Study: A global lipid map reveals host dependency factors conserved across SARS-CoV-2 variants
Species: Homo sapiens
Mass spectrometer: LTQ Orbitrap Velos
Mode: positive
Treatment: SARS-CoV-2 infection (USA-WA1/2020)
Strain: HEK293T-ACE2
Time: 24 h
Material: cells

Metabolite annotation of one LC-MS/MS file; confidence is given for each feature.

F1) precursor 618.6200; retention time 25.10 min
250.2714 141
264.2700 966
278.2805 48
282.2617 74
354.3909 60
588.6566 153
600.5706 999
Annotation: Level 3: Cer 18:1;O2/23:0 | C41H81NO3 | [M+H-H2O]+. Double-bond positions are not determined.
Peaks:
  264.2700 = C18H34N+

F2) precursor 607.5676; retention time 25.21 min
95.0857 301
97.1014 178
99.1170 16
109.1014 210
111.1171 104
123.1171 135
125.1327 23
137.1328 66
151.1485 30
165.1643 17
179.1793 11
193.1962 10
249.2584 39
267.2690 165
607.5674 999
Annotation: The ion is C39H75O4+. (p = 1.00).
Peaks:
  95.0857 = C7H11+
  97.1014 = C7H13+
  99.1170 = C7H15+
  109.1014 = C8H13+
  111.1171 = C8H15+
  123.1171 = C9H15+
  125.1327 = C9H17+
  137.1328 = C10H17+
  151.1485 = C11H19+
  165.1643 = C12H21+
  249.2584 = C18H33+
  267.2690 = C18H35O+
  607.5674 = C39H75O4+ precursor

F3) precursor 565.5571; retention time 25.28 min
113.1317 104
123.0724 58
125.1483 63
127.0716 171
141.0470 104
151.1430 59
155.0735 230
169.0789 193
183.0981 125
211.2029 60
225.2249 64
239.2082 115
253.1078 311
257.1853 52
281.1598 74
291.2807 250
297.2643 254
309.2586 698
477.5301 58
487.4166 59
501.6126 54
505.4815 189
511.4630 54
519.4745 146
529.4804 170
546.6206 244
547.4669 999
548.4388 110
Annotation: No confident match or formula.
